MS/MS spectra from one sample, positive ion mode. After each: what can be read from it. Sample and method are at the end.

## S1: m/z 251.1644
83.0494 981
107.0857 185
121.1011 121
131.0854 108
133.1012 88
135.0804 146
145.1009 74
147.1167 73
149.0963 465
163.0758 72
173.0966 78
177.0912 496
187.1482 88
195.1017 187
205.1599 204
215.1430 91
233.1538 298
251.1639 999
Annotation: Likely formula C15H22O3 ([M+H]+, ion C15H23O3+). RT 7.4 min.
Annotated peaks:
  83.0494: C5H7O+
  107.0857: C8H11+
  121.1011: C9H13+
  131.0854: C10H11+
  135.0804: C9H11O+
  145.1009: C11H13+
  147.1167: C11H15+
  149.0963: C10H13O+
  163.0758: C10H11O2+ (loss of C5H12O)
  173.0966: C12H13O+ (loss of C3H10O2)
  177.0912: C11H13O2+ (loss of C4H10O)
  187.1482: C14H19+ (loss of CH2O2 + H2O)
  195.1017: C11H15O3+ (loss of C4H8)
  205.1599: C14H21O+ (loss of CH2O2)
  215.1430: C15H19O+ (loss of 2 H2O)
  233.1538: C15H21O2+ (loss of H2O)
  251.1639: C15H23O3+ precursor

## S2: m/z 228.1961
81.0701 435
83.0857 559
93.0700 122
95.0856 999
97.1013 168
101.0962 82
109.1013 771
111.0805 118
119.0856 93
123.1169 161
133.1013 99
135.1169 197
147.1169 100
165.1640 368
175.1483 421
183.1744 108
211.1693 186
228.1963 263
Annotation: Ion formula C13H26NO2+; adduct and structure open. Class: Fatty Acyls. RT 7.5 min.
Annotated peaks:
  81.0701: C6H9+
  83.0857: C6H11+
  93.0700: C7H9+
  95.0856: C7H11+
  97.1013: C7H13+
  101.0962: C6H13O+
  109.1013: C8H13+
  111.0805: C7H11O+
  119.0856: C9H11+
  123.1169: C9H15+
  135.1169: C10H15+ (loss of C3H11NO2)
  147.1169: C11H15+ (loss of C2H11NO2)
  165.1640: C12H21+ (loss of CH5NO2)
  175.1483: C13H19+ (loss of 2 H2O + NH3)
  183.1744: C12H23O+ (loss of CH3NO)
  211.1693: C13H23O2+ (loss of NH3)
  228.1963: C13H26NO2+ precursor

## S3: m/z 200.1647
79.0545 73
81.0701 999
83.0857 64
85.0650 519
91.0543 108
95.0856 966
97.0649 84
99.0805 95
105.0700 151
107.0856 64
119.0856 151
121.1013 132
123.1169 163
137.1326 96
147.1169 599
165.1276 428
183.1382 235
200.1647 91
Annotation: Ion formula C11H22NO2+; adduct and structure open. RT 7.5 min.
Annotated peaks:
  79.0545: C6H7+
  81.0701: C6H9+
  83.0857: C6H11+
  85.0650: C5H9O+
  91.0543: C7H7+
  95.0856: C7H11+
  97.0649: C6H9O+
  99.0805: C6H11O+
  105.0700: C8H9+ (loss of C3H13NO2)
  107.0856: C8H11+ (loss of C3H11NO2)
  119.0856: C9H11+ (loss of C2H11NO2)
  121.1013: C9H13+ (loss of C2H9NO2)
  123.1169: C9H15+ (loss of C2H7NO2)
  137.1326: C10H17+ (loss of CH5NO2)
  147.1169: C11H15+ (loss of 2 H2O + NH3)
  165.1276: C11H17O+ (loss of H2O + NH3)
  183.1382: C11H19O2+ (loss of NH3)
  200.1647: C11H22NO2+ precursor

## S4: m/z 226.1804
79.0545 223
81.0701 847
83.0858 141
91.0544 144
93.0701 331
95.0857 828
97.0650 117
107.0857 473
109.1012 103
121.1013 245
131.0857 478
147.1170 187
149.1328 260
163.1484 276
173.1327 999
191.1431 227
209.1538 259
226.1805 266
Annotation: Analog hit: Brassylic acid | O=C(O)CCCCCCCCCCCC(=O)O | [M+H-H2O]+ | delta -0.9840 | +HN -O. (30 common, 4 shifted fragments) Ion formula C13H24NO2+. Most simply O replaced by NH (such as acid to amide), position undetermined. The scaffold is a hypothesis. RT 7.5 min.
Annotated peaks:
  79.0545: C6H7+
  81.0701: C6H9+
  83.0858: C6H11+
  91.0544: C7H7+
  93.0701: C7H9+
  95.0857: C7H11+
  97.0650: C6H9O+
  107.0857: C8H11+
  109.1012: C8H13+
  121.1013: C9H13+
  131.0857: C10H11+ (loss of C3H13NO2)
  147.1170: C11H15+ (loss of C2H9NO2)
  149.1328: C11H17+ (loss of C2H7NO2)
  163.1484: C12H19+ (loss of CH5NO2)
  173.1327: C13H17+ (loss of 2 H2O + NH3)
  191.1431: C13H19O+ (loss of H2O + NH3)
  209.1538: C13H21O2+ (loss of NH3)
  226.1805: C13H24NO2+ precursor

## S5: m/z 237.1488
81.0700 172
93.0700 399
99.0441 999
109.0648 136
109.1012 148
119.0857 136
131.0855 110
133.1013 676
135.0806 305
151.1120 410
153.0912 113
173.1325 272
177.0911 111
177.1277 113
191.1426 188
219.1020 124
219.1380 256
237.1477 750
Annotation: Ion formula C14H21O3+; adduct and structure open. RT 7.5 min.
Annotated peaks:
  81.0700: C6H9+
  93.0700: C7H9+
  99.0441: C5H7O2+
  109.0648: C7H9O+
  109.1012: C8H13+
  119.0857: C9H11+
  131.0855: C10H11+
  135.0806: C9H11O+
  151.1120: C10H15O+ (loss of C4H6O2)
  153.0912: C9H13O2+ (loss of C5H8O)
  173.1325: C13H17+ (loss of CH2O2 + H2O)
  177.0911: C11H13O2+ (loss of C3H8O)
  177.1277: C12H17O+ (loss of C2H4O2)
  191.1426: C13H19O+ (loss of CH2O2)
  219.1380: C14H19O2+ (loss of H2O)
  237.1477: C14H21O3+ precursor

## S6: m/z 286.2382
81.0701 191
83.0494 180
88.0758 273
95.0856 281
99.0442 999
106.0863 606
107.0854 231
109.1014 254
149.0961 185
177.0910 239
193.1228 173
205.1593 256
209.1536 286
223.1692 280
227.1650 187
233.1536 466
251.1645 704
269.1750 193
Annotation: Ion formula C16H32NO3+; adduct and structure open. RT 7.6 min.
Annotated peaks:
  81.0701: C6H9+
  83.0494: C5H7O+
  95.0856: C7H11+
  99.0442: C5H7O2+
  107.0854: C8H11+
  109.1014: C8H13+
  149.0961: C10H13O+
  205.1593: C14H21O+ (loss of C2H11NO2)
  209.1536: C13H21O2+ (loss of C3H11NO)
  223.1692: C14H23O2+ (loss of C2H9NO)
  227.1650: C13H23O3+ (loss of C3H9N)

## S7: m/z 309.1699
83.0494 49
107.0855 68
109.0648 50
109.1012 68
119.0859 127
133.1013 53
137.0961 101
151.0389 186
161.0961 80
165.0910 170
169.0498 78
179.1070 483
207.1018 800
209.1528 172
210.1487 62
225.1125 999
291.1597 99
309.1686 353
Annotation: Ion formula C17H25O5+; adduct and structure open. RT 7.7 min.
Annotated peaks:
  83.0494: C5H7O+
  107.0855: C8H11+
  109.0648: C7H9O+
  109.1012: C8H13+
  119.0859: C9H11+
  137.0961: C9H13O+
  151.0389: C8H7O3+
  161.0961: C11H13O+
  165.0910: C10H13O2+
  169.0498: C8H9O4+
  179.1070: C11H15O2+
  207.1018: C12H15O3+
  225.1125: C12H17O4+ (loss of C5H8O)
  291.1597: C17H23O4+ (loss of H2O)
  309.1686: C17H25O5+ precursor

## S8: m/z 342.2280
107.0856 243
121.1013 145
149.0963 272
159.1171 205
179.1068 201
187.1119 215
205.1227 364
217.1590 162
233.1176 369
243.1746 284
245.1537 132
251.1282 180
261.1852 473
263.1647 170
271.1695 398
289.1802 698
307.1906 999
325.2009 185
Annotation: Likely formula C18H28O5 ([M+NH4]+, ion C18H32NO5+). RT 7.8 min.
Annotated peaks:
  107.0856: C8H11+
  121.1013: C9H13+
  149.0963: C10H13O+
  159.1171: C12H15+
  179.1068: C11H15O2+
  187.1119: C13H15O+
  217.1590: C15H21O+
  243.1746: C17H23O+ (loss of CH9NO4)
  245.1537: C16H21O2+ (loss of C2H11NO3)
  261.1852: C17H25O2+ (loss of CH7NO3)
  263.1647: C16H23O3+ (loss of C2H9NO2)
  271.1695: C18H23O2+ (loss of H9NO3)
  289.1802: C18H25O3+ (loss of 2 H2O + NH3)
  307.1906: C18H27O4+ (loss of H2O + NH3)
  325.2009: C18H29O5+ (loss of NH3)

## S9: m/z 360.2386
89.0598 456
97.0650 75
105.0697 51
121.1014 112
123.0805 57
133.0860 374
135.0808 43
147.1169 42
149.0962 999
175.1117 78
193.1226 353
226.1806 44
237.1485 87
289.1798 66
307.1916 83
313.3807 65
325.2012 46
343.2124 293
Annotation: Likely formula C18H30O6 ([M+NH4]+, ion C18H34NO6+). RT 7.9 min.
Annotated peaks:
  89.0598: C4H9O2+
  97.0650: C6H9O+
  105.0697: C8H9+
  121.1014: C9H13+
  123.0805: C8H11O+
  135.0808: C9H11O+
  147.1169: C11H15+
  149.0962: C10H13O+
  175.1117: C12H15O+
  193.1226: C12H17O2+
  226.1806: C13H24NO2+
  289.1798: C18H25O3+ (loss of H9NO3)
  307.1916: C18H27O4+ (loss of 2 H2O + NH3)
  325.2012: C18H29O5+ (loss of H2O + NH3)
  343.2124: C18H31O6+ (loss of NH3)
Ranked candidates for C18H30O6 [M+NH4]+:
  Cc1cccc(OCCOCCOCCOCCOCCO)c1C (0.06)
  CCc1ccccc1OCCOCCOCCOCCOCCO (0.06)
  COc1ccc(CCCOCCOCCOCCOCCO)cc1 (in silico) (0.06)
  something else (0.82)

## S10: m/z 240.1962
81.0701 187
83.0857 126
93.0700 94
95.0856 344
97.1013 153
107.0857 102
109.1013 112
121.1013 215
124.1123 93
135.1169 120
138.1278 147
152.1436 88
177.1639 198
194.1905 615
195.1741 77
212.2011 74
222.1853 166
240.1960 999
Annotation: Ion formula C14H26NO2+; adduct and structure open. RT 7.9 min.
Annotated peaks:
  81.0701: C6H9+
  83.0857: C6H11+
  93.0700: C7H9+
  95.0856: C7H11+
  97.1013: C7H13+
  107.0857: C8H11+
  109.1013: C8H13+
  121.1013: C9H13+
  124.1123: C8H14N+
  135.1169: C10H15+
  138.1278: C9H16N+
  152.1436: C10H18N+ (loss of C4H8O2)
  177.1639: C13H21+ (loss of CH5NO2)
  194.1905: C13H24N+ (loss of CH2O2)
  195.1741: C13H23O+ (loss of CH3NO)
  212.2011: C13H26NO+ (loss of CO)
  222.1853: C14H24NO+ (loss of H2O)
  240.1960: C14H26NO2+ precursor

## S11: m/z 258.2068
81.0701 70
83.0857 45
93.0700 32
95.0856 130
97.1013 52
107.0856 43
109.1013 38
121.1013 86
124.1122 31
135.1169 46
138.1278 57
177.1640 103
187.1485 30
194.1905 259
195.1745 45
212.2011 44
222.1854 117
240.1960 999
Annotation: Likely formula C14H27NO3 ([M+H]+, ion C14H28NO3+). Class: Fatty Acyls. RT 7.9 min.
Annotated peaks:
  81.0701: C6H9+
  83.0857: C6H11+
  95.0856: C7H11+
  97.1013: C7H13+
  107.0856: C8H11+
  121.1013: C9H13+
  135.1169: C10H15+
  138.1278: C9H16N+
  177.1640: C13H21+ (loss of CH7NO3)
  194.1905: C13H24N+ (loss of CH2O2 + H2O)
  195.1745: C13H23O+ (loss of CH5NO2)
  212.2011: C13H26NO+ (loss of CH2O2)
  222.1854: C14H24NO+ (loss of 2 H2O)
  240.1960: C14H26NO2+ (loss of H2O)
Ranked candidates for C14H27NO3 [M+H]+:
  14-amino-14-oxotetradecanoic acid, NC(=O)CCCCCCCCCCCCC(=O)O (in silico) (0.12)
  14-amino-7-oxotetradecanoic acid, NCCCCCCCC(=O)CCCCCC(=O)O (0.06)
  something else (0.82)

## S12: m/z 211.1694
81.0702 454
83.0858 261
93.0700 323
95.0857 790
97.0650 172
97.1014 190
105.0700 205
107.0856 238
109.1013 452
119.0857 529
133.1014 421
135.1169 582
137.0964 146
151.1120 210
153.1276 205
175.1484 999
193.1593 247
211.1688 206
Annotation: Level 3: related to the [M+H-H2O]+ ion of 3-hydroxylauric acid, CCCCCCCCCC(O)CC(=O)O, with +C (+12.0000 Da). 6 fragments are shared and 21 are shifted. Ion formula C13H23O2+. The formula is firmer than the structure. RT 8.0 min.
Annotated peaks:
  81.0702: C6H9+
  83.0858: C6H11+
  93.0700: C7H9+
  95.0857: C7H11+
  97.0650: C6H9O+
  97.1014: C7H13+
  105.0700: C8H9+
  107.0856: C8H11+
  109.1013: C8H13+
  135.1169: C10H15+ (loss of C3H8O2)
  137.0964: C9H13O+ (loss of C4H10O)
  151.1120: C10H15O+ (loss of C3H8O)
  175.1484: C13H19+ (loss of 2 H2O)
  193.1593: C13H21O+ (loss of H2O)
  211.1688: C13H23O2+ precursor

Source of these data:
Source given for the study: Ocean Environmental Samples
MS platform: Q Exactive
This injection: method: Q Exactive
Study: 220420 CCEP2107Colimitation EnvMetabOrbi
Tags: Ocean
Accession: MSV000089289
